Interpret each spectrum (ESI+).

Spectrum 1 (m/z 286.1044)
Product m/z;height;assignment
89.059;50;
105.033;915;C7H5O+ (loss of C9H11NO3)
121.064;109;C8H9O+ (loss of C8H7NO3)
123.043;45;C7H7O2+ (loss of C9H9NO2)
136.074;206;C8H10NO+ (loss of C8H6O3)
149.058;261;C9H9O2+ (loss of C7H7NO2)
163.110;42;
164.069;1000;C9H10NO2+ (loss of C7H6O2)
207.136;64;
286.104;90;C16H16NO4+ precursor
Call: The ion is C16H16NO4+. Confidence 0.97. Retention time: 3.9 min.

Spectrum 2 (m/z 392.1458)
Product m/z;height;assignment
105.033;1000;C7H5O+
148.074;57;C9H10NO+
149.058;535;C9H9O2+
270.110;249;C16H16NO3+ (loss of C7H6O2)
Call: C23H22NO5+; most likely C23H21NO5 as [M+H]+. No structure assigned. Class: Benzene and substituted derivatives. Confidence 0.86. Retention time: 4.1 min.

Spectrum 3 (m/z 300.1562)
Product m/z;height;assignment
105.033;144;C7H5O+ (loss of C11H17NO2)
133.087;214;
134.095;68;C9H12N+ (loss of C9H10O3)
149.059;1000;C9H9O2+ (loss of C9H13NO)
160.111;112;C11H14N+ (loss of C7H8O3)
178.121;384;C11H16NO+ (loss of C7H6O2)
300.157;174;C18H22NO3+ precursor
Call: C18H22NO3+; most likely C18H21NO3 as [M+H]+. No structure assigned. Confidence 0.80. Retention time: 4.1 min.
Chance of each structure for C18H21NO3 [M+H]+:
- Cc1cccc(N(CCO)CCOC(=O)c2ccccc2)c1 (in silico), p=12%
- Cc1ccc(N(CCO)CCOC(=O)c2ccccc2)cc1 (in silico), p=3%
- something else, p=85%

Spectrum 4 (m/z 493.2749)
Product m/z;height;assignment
89.059;319;
107.048;61;C7H7O+
107.084;44;C8H11+
113.059;288;C6H9O2+
133.085;350;
135.079;1000;C9H11O+
136.083;55;
161.095;140;C11H13O+
163.074;60;C10H11O2+
164.077;41;
179.105;248;C11H15O2+
180.109;58;
223.131;793;C13H19O3+
225.110;375;C12H17O4+
226.114;365;
253.105;244;C13H17O5+
254.108;288;
267.157;952;C15H23O4+
311.182;71;C17H27O5+ (loss of C10H14O3)
341.158;53;C17H25O7+ (loss of C10H16O)
342.160;137;
Call: C27H41O8+; most likely C27H40O8 as [M+H]+. No structure assigned. Confidence 0.93. Retention time: 3.9 min.
Chance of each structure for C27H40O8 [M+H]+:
- CC(C)(c1ccc(OCCOCCOCCO)cc1)c1ccc(OCCOCCOCCO)cc1, p=52%
- CCC(c1ccc(OCCOCCOCCO)cc1)c1ccc(OCCOCCOCCO)cc1, p=4%
- something else, p=44%

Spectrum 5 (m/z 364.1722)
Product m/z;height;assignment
95.085;43;C7H11+
109.064;84;C7H9O+
111.079;44;C7H11O+
139.074;241;C8H11O2+
167.069;1000;C9H11O3+ (loss of C10H15NO3)
185.079;193;C9H13O4+ (loss of C10H13NO2)
318.131;430;C17H20NO5+ (loss of C2H6O)
364.172;898;C19H26NO6+ precursor
Call: The ion is C19H26NO6+. Confidence 1.00. Retention time: 4.0 min.

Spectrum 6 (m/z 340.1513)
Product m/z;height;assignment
105.033;1000;C7H5O+
134.059;152;C8H8NO+
162.090;44;C10H12NO+ (loss of C10H10O3)
190.121;96;C12H16NO+ (loss of C8H6O3)
200.105;135;C13H14NO+ (loss of C7H8O3)
218.116;656;C13H16NO2+ (loss of C7H6O2)
340.152;257;C20H22NO4+ precursor
Call: The ion is C20H22NO4+. Confidence 1.00. Retention time: 4.0 min.

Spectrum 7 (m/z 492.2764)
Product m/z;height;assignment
89.059;58;C4H9O2+
107.085;68;C8H11+
113.059;171;C6H9O2+
115.075;99;C6H11O2+
117.090;57;C6H13O2+
133.085;40;C6H13O3+
135.079;210;C9H11O+
143.069;401;C7H11O3+
163.074;138;C10H11O2+
179.105;155;C11H15O2+
207.100;74;C12H15O3+
211.095;230;C11H15O4+
225.110;1000;C12H17O4+
229.105;111;C11H17O5+
253.105;759;C13H17O5+
341.157;263;
Call: Tentative composition C23H42NO10+. Another ion of the same compound would help confirm this. Confidence 0.53. Retention time: 3.9 min.

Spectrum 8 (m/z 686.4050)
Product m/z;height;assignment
87.043;156;C4H7O2+
89.059;1000;C4H9O2+
105.069;51;C8H9+
107.048;53;C7H7O+
121.064;190;C8H9O+
131.069;69;C6H11O3+
133.064;158;C9H9O+
133.085;689;C6H13O3+
135.079;616;C9H11O+
161.095;770;C11H13O+
163.110;60;C11H15O+
165.089;46;C10H13O2+
177.111;145;C8H17O4+
179.105;70;C11H15O2+
187.110;115;C13H15O+
205.120;327;C13H17O2+
207.136;77;C13H19O2+
223.131;227;C13H19O3+
249.146;99;C15H21O3+
267.156;569;C15H23O4+
293.171;43;C17H25O4+
311.182;654;C17H27O5+
355.208;295;C19H31O6+
399.234;192;C21H35O7+
443.259;46;C23H39O8+
Call: C35H60NO12+; most likely C35H56O12 as [M+NH4]+. No structure assigned. Confidence 0.96. Retention time: 4.0 min.
Chance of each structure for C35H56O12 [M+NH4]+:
- CC(C)(c1ccc(OCCOCCOCCOCCOCCO)cc1)c1ccc(OCCOCCOCCOCCOCCO)cc1, p=18%
- CC(C)(c1ccc(OCCOCCOCCOCCO)cc1)c1ccc(OCCOCCOCCOCCOCCOCCO)cc1 (in silico), p=7%
- something else, p=75%

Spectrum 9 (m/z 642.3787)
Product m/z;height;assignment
87.043;128;C4H7O2+
89.059;1000;C4H9O2+
105.069;56;C8H9+
107.048;65;C7H7O+
121.064;181;C8H9O+
131.069;47;C6H11O3+
133.064;157;C9H9O+
133.085;723;C6H13O3+
135.079;810;C9H11O+
161.095;745;C11H13O+
163.110;50;C11H15O+
177.111;109;C8H17O4+
179.105;63;C11H15O2+
187.110;84;C13H15O+
205.120;274;C13H17O2+
207.136;62;C13H19O2+
223.131;360;C13H19O3+
249.146;68;C15H21O3+
267.156;806;C15H23O4+
311.182;493;C17H27O5+
355.208;283;C19H31O6+
399.234;118;C21H35O7+
Call: C33H56NO11+; most likely C33H52O11 as [M+NH4]+. No structure assigned. Confidence 0.94. Retention time: 4.0 min.
Chance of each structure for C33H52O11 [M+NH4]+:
- CC(C)(c1ccc(OCCOCCOCCOCCO)cc1)c1ccc(OCCOCCOCCOCCOCCO)cc1 (in silico), p=19%
- something else, p=81%

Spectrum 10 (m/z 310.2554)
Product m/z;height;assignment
87.080;162;C5H11O+
101.059;48;C5H9O2+
101.095;247;C6H13O+
103.074;707;C5H11O2+
105.033;479;
115.111;419;C7H15O+ (loss of C8H21NO4)
117.090;47;C6H13O2+ (loss of C9H23NO3)
159.137;1000;C9H19O2+ (loss of C6H17NO3)
161.036;60;
161.116;51;C8H17O3+ (loss of C7H19NO2)
173.152;151;
192.100;60;
217.179;133;
279.090;592;
292.131;63;
293.230;582;C15H33O5+ (loss of NH3)
Call: C15H36NO5+; most likely C15H32O5 as [M+NH4]+. No structure assigned. Class: Organooxygen compounds. Confidence 0.93. Retention time: 3.8 min.
Chance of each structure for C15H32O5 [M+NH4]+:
- CCCCOCCCOCCCOCCOCCCO (in silico), p=7%
- CCCCOCCCOCCCOCCOCCOC (in silico), p=4%
- something else, p=89%

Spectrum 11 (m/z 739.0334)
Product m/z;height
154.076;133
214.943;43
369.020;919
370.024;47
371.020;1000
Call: Unassigned. Retention time: 4.1 min.

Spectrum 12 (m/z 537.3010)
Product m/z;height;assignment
89.059;564;C4H9O2+
107.048;45;C7H7O+
121.064;42;C8H9O+
133.064;63;C9H9O+
133.085;435;C6H13O3+
135.079;633;C9H11O+
161.095;275;C11H13O+
177.111;56;C8H17O4+
205.120;84;C13H17O2+
223.131;239;C13H19O3+
267.156;1000;C15H23O4+
311.182;491;C17H27O5+
Call: C29H45O9+; most likely C29H44O9 as [M+H]+. No structure assigned. Class: Benzene and substituted derivatives. Confidence 0.97. Retention time: 3.9 min.
Chance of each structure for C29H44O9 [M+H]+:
- CC(C)(c1ccc(OCCOCCOCCO)cc1)c1ccc(OCCOCCOCCOCCO)cc1 (in silico), p=19%
- CC(C)(c1ccc(OCCOCCOCCO)cc1)c1ccc(OCCOCCOCCO)c(CCO)c1, p=7%
- something else, p=74%

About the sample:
Organism: Homo sapiens
MS platform: Q Exactive
Run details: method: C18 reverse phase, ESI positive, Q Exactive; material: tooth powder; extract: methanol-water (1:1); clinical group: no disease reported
Data set: phase2 1000 teeth
